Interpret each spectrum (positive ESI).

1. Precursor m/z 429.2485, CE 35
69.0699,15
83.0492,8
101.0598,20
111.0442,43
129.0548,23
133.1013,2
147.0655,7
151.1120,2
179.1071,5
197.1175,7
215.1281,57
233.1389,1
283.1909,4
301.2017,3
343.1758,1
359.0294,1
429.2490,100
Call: The ion is C22H37O8+. (p = 0.99). Elutes at 8.7 min.
Annotated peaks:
- 69.0699: C5H9+
- 83.0492: C5H7O+
- 101.0598: C5H9O2+
- 111.0442: C6H7O2+
- 129.0548: C6H9O3+
- 147.0655: C6H11O4+
- 179.1071: C11H15O2+
- 197.1175: C11H17O3+
- 215.1281: C11H19O4+
- 283.1909: C16H27O4+
- 301.2017: C16H29O5+
- 429.2490: C22H37O8+ precursor

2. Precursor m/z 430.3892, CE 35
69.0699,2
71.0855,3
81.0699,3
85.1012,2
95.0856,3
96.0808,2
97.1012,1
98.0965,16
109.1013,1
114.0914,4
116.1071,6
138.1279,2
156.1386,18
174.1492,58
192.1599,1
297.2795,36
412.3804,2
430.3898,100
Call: Ion C25H52NO4+, likely [M+H]+ of C25H51NO4; structure open. Class: Fatty Acyls. (p = 0.95). Elutes at 8.5 min.
Annotated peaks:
- 71.0855: C5H11+
- 81.0699: C6H9+
- 95.0856: C7H11+
- 98.0965: C6H12N+
- 114.0914: C6H12NO+
- 116.1071: C6H14NO+
- 156.1386: C9H18NO+
- 174.1492: C9H20NO2+
- 297.2795: C19H37O2+
- 430.3898: C25H52NO4+ precursor
Chance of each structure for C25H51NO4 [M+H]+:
- CCCCCCCCCCCCCCCC(=O)OC(C)CN(CC(C)O)CC(C)O (in silico) 19%
- other 81%

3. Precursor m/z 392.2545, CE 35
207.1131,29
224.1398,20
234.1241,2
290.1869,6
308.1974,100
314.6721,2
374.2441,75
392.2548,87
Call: Ion C21H34N3O4+, likely [M+H]+ of C21H33N3O4; structure open. Class: Benzene and substituted derivatives. (p = 0.98). Elutes at 8.4 min.
Annotated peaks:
- 207.1131: C11H15N2O2+
- 224.1398: C11H18N3O2+
- 290.1869: C16H24N3O2+
- 308.1974: C16H26N3O3+ loss of C5H8O
- 374.2441: C21H32N3O3+ loss of H2O
- 392.2548: C21H34N3O4+ precursor
Chance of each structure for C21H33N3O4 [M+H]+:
- CC(C)(C)C(=O)Nc1cc(NC(=O)C(C)(C)C)c(O)c(NC(=O)C(C)(C)C)c1 (in silico) 4%
- CC(C)CC(=O)Nc1cc(NC(=O)CC(C)C)c(O)c(NC(=O)CC(C)C)c1 (in silico) 4%
- CCCCC(=O)Nc1cc(NC(=O)CCCC)c(O)c(NC(=O)CCCC)c1 (in silico) 3%
- other 89%

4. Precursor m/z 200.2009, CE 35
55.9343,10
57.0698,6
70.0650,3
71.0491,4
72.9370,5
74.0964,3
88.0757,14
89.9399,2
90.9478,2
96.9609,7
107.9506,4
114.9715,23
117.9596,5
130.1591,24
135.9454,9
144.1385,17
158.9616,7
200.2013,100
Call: Ion C12H26NO+, likely [M+H]+ of C12H25NO; structure open. (p = 0.98). Elutes at 8.5 min.
Annotated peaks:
- 57.0698: C4H9+
- 70.0650: C4H8N+
- 71.0491: C4H7O+
- 74.0964: C4H12N+
- 88.0757: C4H10NO+
- 130.1591: C8H20N+ loss of C4H6O
- 144.1385: C8H18NO+ loss of C4H8
- 200.2013: C12H26NO+ precursor
Chance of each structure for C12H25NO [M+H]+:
- N,N-dibutylbutanamide, CCCCN(CCCC)C(=O)CCC 48%
- other 52%

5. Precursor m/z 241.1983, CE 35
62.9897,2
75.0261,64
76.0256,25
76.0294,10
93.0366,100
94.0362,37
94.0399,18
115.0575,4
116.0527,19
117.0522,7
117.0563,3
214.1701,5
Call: No confident match or formula. Elutes at 8.6 min.

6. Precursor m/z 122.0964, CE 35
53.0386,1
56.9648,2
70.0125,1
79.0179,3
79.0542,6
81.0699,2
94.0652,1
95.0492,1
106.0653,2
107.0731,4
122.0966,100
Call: Ion C8H12N+, likely [M+H]+ of C8H11N; structure open. Class: Pyridines and derivatives. (p = 0.95). Elutes at 8.5 min.
Annotated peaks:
- 53.0386: C4H5+ loss of C4H7N
- 79.0542: C6H7+ loss of C2H5N
- 81.0699: C6H9+ loss of C2H3N
- 94.0652: C6H8N+ loss of C2H4
- 106.0653: C7H8N+ loss of CH4
- 107.0731: C7H9N+•
- 122.0966: C8H12N+ precursor
Chance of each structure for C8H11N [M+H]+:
- 2,4,6-Trimethylpyridine, Cc1cc(C)nc(C)c1 40%
- 2,3,6-trimethylpyridine, Cc1ccc(C)c(C)n1 6%
- other 54%

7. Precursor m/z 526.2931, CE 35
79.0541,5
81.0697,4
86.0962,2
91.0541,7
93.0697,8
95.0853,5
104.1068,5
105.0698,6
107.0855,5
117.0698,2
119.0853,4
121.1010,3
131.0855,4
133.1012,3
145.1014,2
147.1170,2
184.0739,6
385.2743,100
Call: The ion is C27H45NO7P+. Class: Glycerophospholipids. (p = 0.99). Elutes at 8.6 min.
Annotated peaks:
- 79.0541: C6H7+
- 81.0697: C6H9+
- 91.0541: C7H7+
- 93.0697: C7H9+
- 95.0853: C7H11+
- 104.1068: C5H14NO+
- 105.0698: C8H9+
- 107.0855: C8H11+
- 184.0739: C5H15NO4P+
- 385.2743: C25H37O3+

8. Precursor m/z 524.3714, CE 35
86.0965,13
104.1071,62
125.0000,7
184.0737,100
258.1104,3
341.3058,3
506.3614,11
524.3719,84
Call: lysophosphatidylcholine; LPC 18:0; C26H54NO7P; [M+H]+. The spectrum gives chain length, not branching or attachment site. Elutes at 8.6 min.
Annotated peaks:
- 86.0965: C5H12N+
- 104.1071: C5H14NO+
- 125.0000: C2H6O4P+
- 184.0737: C5H15NO4P+
- 506.3614: C26H53NO6P+ loss of H2O
- 524.3719: C26H55NO7P+ precursor

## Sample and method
Species: Homo sapiens
Instrument: Thermo Orbitrap Fusion Lumos Tribrid
Run details: method: reversed-phase positive mode; material: pre-infusion CD19 CAR-T cells; clinical group: leukemia; sample source: CAR-T cells; outcome: Long term responders
Project: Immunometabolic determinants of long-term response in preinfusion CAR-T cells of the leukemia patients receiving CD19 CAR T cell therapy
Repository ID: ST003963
